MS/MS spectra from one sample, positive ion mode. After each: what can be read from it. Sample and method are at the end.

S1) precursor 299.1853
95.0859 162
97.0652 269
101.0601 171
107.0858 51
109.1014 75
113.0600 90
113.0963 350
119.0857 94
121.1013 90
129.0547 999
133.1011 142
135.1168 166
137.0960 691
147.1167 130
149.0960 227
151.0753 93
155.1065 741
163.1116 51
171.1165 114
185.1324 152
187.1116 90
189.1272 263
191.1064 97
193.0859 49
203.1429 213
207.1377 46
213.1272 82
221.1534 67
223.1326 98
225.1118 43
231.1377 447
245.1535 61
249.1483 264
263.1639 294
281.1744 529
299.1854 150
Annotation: Ion formula C16H27O5+; adduct and structure open. Retention 391 s.
Peaks: m/z 95.0859 C7H11+ | m/z 97.0652 C6H9O+ | m/z 101.0601 C5H9O2+ | m/z 107.0858 C8H11+ | m/z 109.1014 C8H13+ | m/z 113.0600 C6H9O2+ | m/z 113.0963 C7H13O+ | m/z 119.0857 C9H11+ | m/z 121.1013 C9H13+ | m/z 129.0547 C6H9O3+ | m/z 135.1168 C10H15+ | m/z 137.0960 C9H13O+ | m/z 147.1167 C11H15+ | m/z 149.0960 C10H13O+ | m/z 151.0753 C9H11O2+ | m/z 155.1065 C9H15O2+ | m/z 163.1116 C11H15O+ | m/z 171.1165 C13H15+ | m/z 185.1324 C14H17+ | m/z 187.1116 C13H15O+ | m/z 189.1272 C13H17O+ | m/z 203.1429 C14H19O+ | m/z 207.1377 C13H19O2+ | m/z 213.1272 C15H17O+ | m/z 221.1534 C14H21O2+ | m/z 223.1326 C13H19O3+ | m/z 231.1377 C15H19O2+ | m/z 245.1535 C16H21O2+ | m/z 299.1854 C16H27O5+ precursor

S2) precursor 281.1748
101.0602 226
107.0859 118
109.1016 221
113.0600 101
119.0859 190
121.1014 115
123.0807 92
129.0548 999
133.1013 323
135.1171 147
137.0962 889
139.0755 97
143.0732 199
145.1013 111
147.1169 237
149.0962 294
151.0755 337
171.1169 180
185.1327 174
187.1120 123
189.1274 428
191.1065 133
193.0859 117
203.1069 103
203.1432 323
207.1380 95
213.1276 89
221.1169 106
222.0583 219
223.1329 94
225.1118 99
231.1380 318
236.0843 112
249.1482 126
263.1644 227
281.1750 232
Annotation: Ion formula C16H25O4+; adduct and structure open. Retention 391 s.
Peaks: m/z 101.0602 C5H9O2+ | m/z 107.0859 C8H11+ | m/z 109.1016 C8H13+ | m/z 113.0600 C6H9O2+ | m/z 119.0859 C9H11+ | m/z 121.1014 C9H13+ | m/z 123.0807 C8H11O+ | m/z 129.0548 C6H9O3+ | m/z 135.1171 C10H15+ | m/z 137.0962 C9H13O+ | m/z 139.0755 C8H11O2+ | m/z 145.1013 C11H13+ | m/z 147.1169 C11H15+ | m/z 149.0962 C10H13O+ | m/z 151.0755 C9H11O2+ | m/z 171.1169 C13H15+ | m/z 185.1327 C14H17+ | m/z 187.1120 C13H15O+ | m/z 189.1274 C13H17O+ | m/z 191.1065 C12H15O2+ | m/z 193.0859 C11H13O3+ | m/z 203.1069 C13H15O2+ | m/z 203.1432 C14H19O+ | m/z 207.1380 C13H19O2+ | m/z 213.1276 C15H17O+ | m/z 223.1329 C13H19O3+ | m/z 231.1380 C15H19O2+ | m/z 263.1644 C16H23O3+ | m/z 281.1750 C16H25O4+ precursor

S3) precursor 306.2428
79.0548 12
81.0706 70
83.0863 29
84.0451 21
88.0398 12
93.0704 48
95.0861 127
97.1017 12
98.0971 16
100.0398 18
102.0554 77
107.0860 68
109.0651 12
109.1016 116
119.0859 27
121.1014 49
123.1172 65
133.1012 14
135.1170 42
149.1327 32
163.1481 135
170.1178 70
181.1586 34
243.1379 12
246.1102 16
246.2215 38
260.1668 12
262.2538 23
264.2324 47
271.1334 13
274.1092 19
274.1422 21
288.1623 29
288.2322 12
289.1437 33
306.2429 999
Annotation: Ion formula C19H32NO2+; adduct and structure open. Retention 392 s.
Peaks: m/z 79.0548 C6H7+ | m/z 81.0706 C6H9+ | m/z 83.0863 C6H11+ | m/z 84.0451 C4H6NO+ | m/z 88.0398 C3H6NO2+ | m/z 93.0704 C7H9+ | m/z 95.0861 C7H11+ | m/z 97.1017 C7H13+ | m/z 98.0971 C6H12N+ | m/z 100.0398 C4H6NO2+ | m/z 102.0554 C4H8NO2+ | m/z 107.0860 C8H11+ | m/z 109.0651 C7H9O+ | m/z 109.1016 C8H13+ | m/z 119.0859 C9H11+ | m/z 121.1014 C9H13+ | m/z 123.1172 C9H15+ | m/z 135.1170 C10H15+ | m/z 149.1327 C11H17+ | m/z 163.1481 C12H19+ | m/z 170.1178 C9H16NO2+ | m/z 181.1586 C12H21O+ | m/z 246.2215 C17H28N+ | m/z 262.2538 C18H32N+ | m/z 264.2324 C17H30NO+ | m/z 288.2322 C19H30NO+ | m/z 306.2429 C19H32NO2+ precursor

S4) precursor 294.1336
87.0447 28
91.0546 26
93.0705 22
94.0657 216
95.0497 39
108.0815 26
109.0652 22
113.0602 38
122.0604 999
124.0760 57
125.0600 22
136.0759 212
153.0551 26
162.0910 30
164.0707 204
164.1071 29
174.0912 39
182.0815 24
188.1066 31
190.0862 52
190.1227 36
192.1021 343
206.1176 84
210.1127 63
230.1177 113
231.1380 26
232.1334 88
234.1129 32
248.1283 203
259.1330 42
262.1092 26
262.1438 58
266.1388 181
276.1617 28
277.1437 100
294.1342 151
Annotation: Ion formula C15H20NO5+; adduct and structure open. Retention 394 s.
Peaks: m/z 94.0657 C6H8N+ | m/z 122.0604 C7H8NO+ | m/z 124.0760 C7H10NO+ | m/z 136.0759 C8H10NO+ | m/z 164.0707 C9H10NO2+ | m/z 190.0862 C11H12NO2+ | m/z 192.1021 C11H14NO2+ | m/z 206.1176 C12H16NO2+ | m/z 210.1127 C11H16NO3+ | m/z 230.1177 C14H16NO2+ | m/z 232.1334 C14H18NO2+ | m/z 248.1283 C14H18NO3+ | m/z 266.1388 C14H20NO4+ | m/z 294.1342 C15H20NO5+ precursor

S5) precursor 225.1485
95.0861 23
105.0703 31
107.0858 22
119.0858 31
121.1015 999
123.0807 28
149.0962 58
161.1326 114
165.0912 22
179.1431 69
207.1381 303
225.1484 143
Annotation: Likely formula C13H20O3 ([M+H]+, ion C13H21O3+). Retention 395 s.
Peaks: m/z 121.1015 C9H13+ | m/z 149.0962 C10H13O+ | m/z 161.1326 C12H17+ | m/z 179.1431 C12H19O+ | m/z 207.1381 C13H19O2+ | m/z 225.1484 C13H21O3+ precursor

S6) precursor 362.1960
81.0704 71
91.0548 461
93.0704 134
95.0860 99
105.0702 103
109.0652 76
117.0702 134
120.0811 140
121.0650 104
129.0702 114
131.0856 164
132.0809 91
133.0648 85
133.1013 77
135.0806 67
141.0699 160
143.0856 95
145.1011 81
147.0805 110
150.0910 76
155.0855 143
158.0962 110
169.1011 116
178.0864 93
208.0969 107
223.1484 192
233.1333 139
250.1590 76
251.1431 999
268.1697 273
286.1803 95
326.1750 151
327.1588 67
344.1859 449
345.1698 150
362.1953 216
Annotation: Ion formula C20H28NO5+; adduct and structure open. Retention 396 s.
Peaks: m/z 81.0704 C6H9+ | m/z 91.0548 C7H7+ | m/z 93.0704 C7H9+ | m/z 95.0860 C7H11+ | m/z 105.0702 C8H9+ | m/z 109.0652 C7H9O+ | m/z 117.0702 C9H9+ | m/z 120.0811 C8H10N+ | m/z 121.0650 C8H9O+ | m/z 129.0702 C10H9+ | m/z 131.0856 C10H11+ | m/z 132.0809 C9H10N+ | m/z 133.0648 C9H9O+ | m/z 135.0806 C9H11O+ | m/z 141.0699 C11H9+ | m/z 143.0856 C11H11+ | m/z 145.1011 C11H13+ | m/z 147.0805 C10H11O+ | m/z 150.0910 C9H12NO+ | m/z 155.0855 C12H11+ | m/z 158.0962 C11H12N+ | m/z 169.1011 C13H13+ | m/z 178.0864 C10H12NO2+ | m/z 208.0969 C11H14NO3+ | m/z 223.1484 C17H19+ | m/z 233.1333 C18H17+ | m/z 250.1590 C18H20N+ | m/z 251.1431 C18H19O+ | m/z 268.1697 C18H22NO+ | m/z 286.1803 C18H24NO2+ | m/z 326.1750 C20H24NO3+ | m/z 344.1859 C20H26NO4+ | m/z 345.1698 C20H25O5+ | m/z 362.1953 C20H28NO5+ precursor

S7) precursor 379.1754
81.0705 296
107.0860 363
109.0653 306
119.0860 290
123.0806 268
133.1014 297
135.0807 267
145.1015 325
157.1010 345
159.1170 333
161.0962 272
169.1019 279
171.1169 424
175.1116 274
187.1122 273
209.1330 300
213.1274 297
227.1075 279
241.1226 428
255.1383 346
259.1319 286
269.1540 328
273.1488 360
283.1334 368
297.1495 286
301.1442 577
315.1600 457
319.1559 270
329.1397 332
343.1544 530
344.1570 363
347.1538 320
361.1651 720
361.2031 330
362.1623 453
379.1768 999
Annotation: Ion formula C20H27O7+; adduct and structure open. Retention 398 s.
Peaks: m/z 81.0705 C6H9+ | m/z 107.0860 C8H11+ | m/z 109.0653 C7H9O+ | m/z 119.0860 C9H11+ | m/z 123.0806 C8H11O+ | m/z 135.0807 C9H11O+ | m/z 145.1015 C11H13+ | m/z 157.1010 C12H13+ | m/z 159.1170 C12H15+ | m/z 161.0962 C11H13O+ | m/z 169.1019 C13H13+ | m/z 171.1169 C13H15+ | m/z 175.1116 C12H15O+ | m/z 187.1122 C13H15O+ | m/z 209.1330 C16H17+ | m/z 213.1274 C15H17O+ | m/z 227.1075 C15H15O2+ | m/z 241.1226 C16H17O2+ | m/z 255.1383 C17H19O2+ | m/z 269.1540 C18H21O2+ | m/z 273.1488 C17H21O3+ | m/z 283.1334 C18H19O3+ | m/z 297.1495 C19H21O3+ | m/z 301.1442 C18H21O4+ | m/z 315.1600 C19H23O4+ | m/z 319.1559 C18H23O5+ | m/z 329.1397 C19H21O5+ | m/z 343.1544 C20H23O5+ | m/z 361.1651 C20H25O6+ | m/z 379.1768 C20H27O7+ precursor

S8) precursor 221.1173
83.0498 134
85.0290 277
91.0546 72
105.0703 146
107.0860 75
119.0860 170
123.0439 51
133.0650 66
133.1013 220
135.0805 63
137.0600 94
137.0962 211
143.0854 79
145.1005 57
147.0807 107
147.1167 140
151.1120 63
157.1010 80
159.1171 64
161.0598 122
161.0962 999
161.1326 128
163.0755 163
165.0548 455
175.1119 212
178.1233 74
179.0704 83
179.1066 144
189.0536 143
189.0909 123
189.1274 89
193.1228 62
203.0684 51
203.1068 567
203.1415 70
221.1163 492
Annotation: Ion formula C13H17O3+; adduct and structure open. Retention 399 s.
Ranked candidates for C13H16O3 [M+H]+: CC(=O)C=CC12OC1(C)C=CC(=O)C2(C)C (0.19) | other (0.81)
Peaks: m/z 83.0498 C5H7O+ | m/z 85.0290 C4H5O2+ | m/z 91.0546 C7H7+ | m/z 105.0703 C8H9+ | m/z 107.0860 C8H11+ | m/z 119.0860 C9H11+ | m/z 123.0439 C7H7O2+ | m/z 133.0650 C9H9O+ | m/z 135.0805 C9H11O+ | m/z 137.0600 C8H9O2+ | m/z 137.0962 C9H13O+ | m/z 143.0854 C11H11+ | m/z 147.0807 C10H11O+ | m/z 147.1167 C11H15+ | m/z 151.1120 C10H15O+ | m/z 157.1010 C12H13+ | m/z 159.1171 C12H15+ | m/z 161.0598 C10H9O2+ | m/z 161.0962 C11H13O+ | m/z 163.0755 C10H11O2+ | m/z 165.0548 C9H9O3+ | m/z 175.1119 C12H15O+ | m/z 179.0704 C10H11O3+ | m/z 179.1066 C11H15O2+ | m/z 189.0909 C12H13O2+ | m/z 193.1228 C12H17O2+ | m/z 203.1068 C13H15O2+ | m/z 221.1163 C13H17O3+ precursor

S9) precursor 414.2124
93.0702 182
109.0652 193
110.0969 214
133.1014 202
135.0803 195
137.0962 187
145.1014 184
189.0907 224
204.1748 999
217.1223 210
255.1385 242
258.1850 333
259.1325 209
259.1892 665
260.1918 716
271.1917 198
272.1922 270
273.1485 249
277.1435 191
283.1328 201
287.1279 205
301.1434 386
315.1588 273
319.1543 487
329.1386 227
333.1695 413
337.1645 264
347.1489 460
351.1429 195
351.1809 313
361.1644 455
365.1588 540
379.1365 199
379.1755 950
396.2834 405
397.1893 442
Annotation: Ion formula C20H32NO8+; adduct and structure open. Retention 401 s.
Peaks: m/z 93.0702 C7H9+ | m/z 109.0652 C7H9O+ | m/z 135.0803 C9H11O+ | m/z 137.0962 C9H13O+ | m/z 145.1014 C11H13+ | m/z 189.0907 C12H13O2+ | m/z 204.1748 C14H22N+ | m/z 217.1223 C14H17O2+ | m/z 255.1385 C17H19O2+ | m/z 271.1917 C15H27O4+ | m/z 273.1485 C17H21O3+ | m/z 277.1435 C16H21O4+ | m/z 283.1328 C18H19O3+ | m/z 287.1279 C17H19O4+ | m/z 301.1434 C18H21O4+ | m/z 319.1543 C18H23O5+ | m/z 329.1386 C19H21O5+ | m/z 333.1695 C19H25O5+ | m/z 337.1645 C18H25O6+ | m/z 347.1489 C19H23O6+ | m/z 351.1809 C19H27O6+ | m/z 361.1644 C20H25O6+ | m/z 379.1755 C20H27O7+

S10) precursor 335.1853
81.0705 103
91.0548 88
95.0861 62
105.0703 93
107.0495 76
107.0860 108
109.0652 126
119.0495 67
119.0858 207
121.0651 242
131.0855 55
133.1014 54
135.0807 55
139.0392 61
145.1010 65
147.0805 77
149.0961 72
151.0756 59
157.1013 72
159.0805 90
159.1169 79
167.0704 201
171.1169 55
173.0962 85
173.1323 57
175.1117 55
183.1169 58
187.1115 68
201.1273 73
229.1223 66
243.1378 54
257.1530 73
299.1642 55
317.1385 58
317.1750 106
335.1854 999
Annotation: Ion formula C19H27O5+; adduct and structure open. Retention 402 s.
Peaks: m/z 81.0705 C6H9+ | m/z 91.0548 C7H7+ | m/z 95.0861 C7H11+ | m/z 105.0703 C8H9+ | m/z 107.0495 C7H7O+ | m/z 107.0860 C8H11+ | m/z 109.0652 C7H9O+ | m/z 119.0495 C8H7O+ | m/z 119.0858 C9H11+ | m/z 121.0651 C8H9O+ | m/z 131.0855 C10H11+ | m/z 135.0807 C9H11O+ | m/z 139.0392 C7H7O3+ | m/z 145.1010 C11H13+ | m/z 147.0805 C10H11O+ | m/z 149.0961 C10H13O+ | m/z 151.0756 C9H11O2+ | m/z 157.1013 C12H13+ | m/z 159.0805 C11H11O+ | m/z 159.1169 C12H15+ | m/z 167.0704 C9H11O3+ | m/z 171.1169 C13H15+ | m/z 173.0962 C12H13O+ | m/z 173.1323 C13H17+ | m/z 175.1117 C12H15O+ | m/z 183.1169 C14H15+ | m/z 187.1115 C13H15O+ | m/z 201.1273 C14H17O+ | m/z 229.1223 C15H17O2+ | m/z 299.1642 C19H23O3+ | m/z 317.1750 C19H25O4+ | m/z 335.1854 C19H27O5+ precursor

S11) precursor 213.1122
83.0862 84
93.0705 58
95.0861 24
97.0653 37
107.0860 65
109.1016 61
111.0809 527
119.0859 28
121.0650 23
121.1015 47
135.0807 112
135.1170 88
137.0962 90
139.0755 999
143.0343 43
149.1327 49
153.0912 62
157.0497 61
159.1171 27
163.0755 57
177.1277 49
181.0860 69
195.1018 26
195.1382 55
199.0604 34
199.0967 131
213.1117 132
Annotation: Ion formula C11H17O4+; adduct and structure open. Retention 402 s.
Peaks: m/z 83.0862 C6H11+ | m/z 93.0705 C7H9+ | m/z 107.0860 C8H11+ | m/z 109.1016 C8H13+ | m/z 111.0809 C7H11O+ | m/z 121.1015 C9H13+ | m/z 135.0807 C9H11O+ | m/z 135.1170 C10H15+ | m/z 137.0962 C9H13O+ | m/z 139.0755 C8H11O2+ | m/z 143.0343 C6H7O4+ | m/z 153.0912 C9H13O2+ | m/z 157.0497 C7H9O4+ | m/z 163.0755 C10H11O2+ | m/z 181.0860 C10H13O3+ | m/z 199.0967 C10H15O4+ | m/z 213.1117 C11H17O4+ precursor

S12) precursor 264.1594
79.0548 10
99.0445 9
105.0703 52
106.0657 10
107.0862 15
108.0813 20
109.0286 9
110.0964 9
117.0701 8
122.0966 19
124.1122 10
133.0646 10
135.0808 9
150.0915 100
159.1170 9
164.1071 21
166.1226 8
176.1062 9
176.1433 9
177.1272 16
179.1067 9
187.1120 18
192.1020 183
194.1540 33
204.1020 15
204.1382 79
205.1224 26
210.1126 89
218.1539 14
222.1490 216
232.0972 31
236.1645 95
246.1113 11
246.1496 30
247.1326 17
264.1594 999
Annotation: Ion formula C15H22NO3+; adduct and structure open. Retention 404 s.
Peaks: m/z 79.0548 C6H7+ | m/z 99.0445 C5H7O2+ | m/z 105.0703 C8H9+ | m/z 106.0657 C7H8N+ | m/z 107.0862 C8H11+ | m/z 108.0813 C7H10N+ | m/z 109.0286 C6H5O2+ | m/z 110.0964 C7H12N+ | m/z 122.0966 C8H12N+ | m/z 124.1122 C8H14N+ | m/z 133.0646 C9H9O+ | m/z 135.0808 C9H11O+ | m/z 150.0915 C9H12NO+ | m/z 159.1170 C12H15+ | m/z 164.1071 C10H14NO+ | m/z 177.1272 C12H17O+ | m/z 179.1067 C11H15O2+ | m/z 187.1120 C13H15O+ | m/z 192.1020 C11H14NO2+ | m/z 194.1540 C12H20NO+ | m/z 204.1020 C12H14NO2+ | m/z 204.1382 C13H18NO+ | m/z 205.1224 C13H17O2+ | m/z 210.1126 C11H16NO3+ | m/z 218.1539 C14H20NO+ | m/z 222.1490 C13H20NO2+ | m/z 236.1645 C14H22NO2+ | m/z 246.1496 C15H20NO2+ | m/z 264.1594 C15H22NO3+ precursor

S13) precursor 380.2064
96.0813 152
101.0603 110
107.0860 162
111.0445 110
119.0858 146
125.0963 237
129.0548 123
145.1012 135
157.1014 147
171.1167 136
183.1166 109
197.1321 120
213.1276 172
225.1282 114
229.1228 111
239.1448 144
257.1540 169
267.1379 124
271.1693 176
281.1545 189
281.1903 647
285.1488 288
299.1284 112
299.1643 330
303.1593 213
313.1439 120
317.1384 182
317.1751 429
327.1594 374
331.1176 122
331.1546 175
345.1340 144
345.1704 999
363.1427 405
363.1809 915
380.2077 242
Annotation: Ion formula C20H30NO6+; adduct and structure open. Retention 405 s.
Peaks: m/z 101.0603 C5H9O2+ | m/z 107.0860 C8H11+ | m/z 111.0445 C6H7O2+ | m/z 119.0858 C9H11+ | m/z 125.0963 C8H13O+ | m/z 129.0548 C6H9O3+ | m/z 145.1012 C11H13+ | m/z 157.1014 C12H13+ | m/z 171.1167 C13H15+ | m/z 183.1166 C14H15+ | m/z 197.1321 C15H17+ | m/z 213.1276 C15H17O+ | m/z 229.1228 C15H17O2+ | m/z 239.1448 C17H19O+ | m/z 257.1540 C17H21O2+ | m/z 267.1379 C18H19O2+ | m/z 271.1693 C18H23O2+ | m/z 281.1545 C19H21O2+ | m/z 285.1488 C18H21O3+ | m/z 299.1284 C18H19O4+ | m/z 299.1643 C19H23O3+ | m/z 303.1593 C18H23O4+ | m/z 313.1439 C19H21O4+ | m/z 317.1384 C18H21O5+ | m/z 317.1751 C19H25O4+ | m/z 327.1594 C20H23O4+ | m/z 331.1546 C19H23O5+ | m/z 345.1704 C20H25O5+ | m/z 363.1809 C20H27O6+ | m/z 380.2077 C20H30NO6+ precursor

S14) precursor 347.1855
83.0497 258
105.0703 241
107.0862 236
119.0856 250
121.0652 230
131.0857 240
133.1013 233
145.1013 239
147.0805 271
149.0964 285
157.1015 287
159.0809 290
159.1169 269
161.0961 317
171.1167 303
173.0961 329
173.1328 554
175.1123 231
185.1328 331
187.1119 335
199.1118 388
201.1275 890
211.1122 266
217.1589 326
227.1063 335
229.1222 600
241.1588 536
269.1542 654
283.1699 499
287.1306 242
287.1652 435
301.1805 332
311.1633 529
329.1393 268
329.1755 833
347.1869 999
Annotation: Ion formula C20H27O5+; adduct and structure open. Retention 406 s.
Peaks: m/z 83.0497 C5H7O+ | m/z 105.0703 C8H9+ | m/z 107.0862 C8H11+ | m/z 119.0856 C9H11+ | m/z 121.0652 C8H9O+ | m/z 131.0857 C10H11+ | m/z 145.1013 C11H13+ | m/z 147.0805 C10H11O+ | m/z 149.0964 C10H13O+ | m/z 157.1015 C12H13+ | m/z 159.0809 C11H11O+ | m/z 159.1169 C12H15+ | m/z 161.0961 C11H13O+ | m/z 171.1167 C13H15+ | m/z 173.0961 C12H13O+ | m/z 173.1328 C13H17+ | m/z 175.1123 C12H15O+ | m/z 185.1328 C14H17+ | m/z 187.1119 C13H15O+ | m/z 199.1118 C14H15O+ | m/z 201.1275 C14H17O+ | m/z 211.1122 C15H15O+ | m/z 217.1589 C15H21O+ | m/z 229.1222 C15H17O2+ | m/z 241.1588 C17H21O+ | m/z 269.1542 C18H21O2+ | m/z 283.1699 C19H23O2+ | m/z 287.1652 C18H23O3+ | m/z 301.1805 C19H25O3+ | m/z 329.1755 C20H25O4+ | m/z 347.1869 C20H27O5+ precursor

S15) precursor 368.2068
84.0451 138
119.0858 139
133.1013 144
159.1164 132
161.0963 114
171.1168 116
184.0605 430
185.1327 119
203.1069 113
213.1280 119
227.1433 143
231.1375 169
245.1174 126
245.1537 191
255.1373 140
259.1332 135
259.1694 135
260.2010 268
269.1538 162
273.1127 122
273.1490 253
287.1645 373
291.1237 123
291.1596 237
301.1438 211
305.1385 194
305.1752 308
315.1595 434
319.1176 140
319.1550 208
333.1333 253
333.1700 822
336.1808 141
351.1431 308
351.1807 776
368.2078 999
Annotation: Ion formula C19H30NO6+; adduct and structure open. Retention 406 s.
Peaks: m/z 119.0858 C9H11+ | m/z 159.1164 C12H15+ | m/z 161.0963 C11H13O+ | m/z 171.1168 C13H15+ | m/z 184.0605 C8H10NO4+ | m/z 185.1327 C14H17+ | m/z 203.1069 C13H15O2+ | m/z 227.1433 C16H19O+ | m/z 245.1537 C16H21O2+ | m/z 259.1332 C16H19O3+ | m/z 259.1694 C17H23O2+ | m/z 260.2010 C17H26NO+ | m/z 269.1538 C18H21O2+ | m/z 273.1127 C16H17O4+ | m/z 273.1490 C17H21O3+ | m/z 287.1645 C18H23O3+ | m/z 291.1237 C16H19O5+ | m/z 291.1596 C17H23O4+ | m/z 301.1438 C18H21O4+ | m/z 305.1385 C17H21O5+ | m/z 305.1752 C18H25O4+ | m/z 315.1595 C19H23O4+ | m/z 319.1550 C18H23O5+ | m/z 333.1700 C19H25O5+ | m/z 336.1808 C18H26NO5+ | m/z 351.1807 C19H27O6+ | m/z 368.2078 C19H30NO6+ precursor

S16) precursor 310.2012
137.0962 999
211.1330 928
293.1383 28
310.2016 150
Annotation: Ion formula C17H28NO4+; adduct and structure open. Retention 408 s.
Peaks: m/z 137.0962 C9H13O+ | m/z 211.1330 C12H19O3+ | m/z 310.2016 C17H28NO4+ precursor

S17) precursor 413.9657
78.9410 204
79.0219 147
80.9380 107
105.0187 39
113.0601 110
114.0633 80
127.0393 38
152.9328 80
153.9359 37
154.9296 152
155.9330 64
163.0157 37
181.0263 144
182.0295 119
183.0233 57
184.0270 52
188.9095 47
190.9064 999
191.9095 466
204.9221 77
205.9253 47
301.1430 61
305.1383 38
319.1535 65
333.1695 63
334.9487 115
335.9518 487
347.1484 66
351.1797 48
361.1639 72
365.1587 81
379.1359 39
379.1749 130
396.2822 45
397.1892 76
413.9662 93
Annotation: No annotation. Retention 409 s.

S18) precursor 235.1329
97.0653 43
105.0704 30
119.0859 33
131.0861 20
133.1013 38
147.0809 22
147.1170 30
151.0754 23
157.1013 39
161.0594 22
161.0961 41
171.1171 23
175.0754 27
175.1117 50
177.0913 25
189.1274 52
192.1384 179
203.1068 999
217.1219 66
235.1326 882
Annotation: Ion formula C14H19O3+; adduct and structure open. Retention 410 s.
Peaks: m/z 97.0653 C6H9O+ | m/z 161.0961 C11H13O+ | m/z 175.1117 C12H15O+ | m/z 189.1274 C13H17O+ | m/z 203.1068 C13H15O2+ | m/z 235.1326 C14H19O3+ precursor

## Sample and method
Source given for the study: environmental samples
Instrument: Q Exactive
Preparation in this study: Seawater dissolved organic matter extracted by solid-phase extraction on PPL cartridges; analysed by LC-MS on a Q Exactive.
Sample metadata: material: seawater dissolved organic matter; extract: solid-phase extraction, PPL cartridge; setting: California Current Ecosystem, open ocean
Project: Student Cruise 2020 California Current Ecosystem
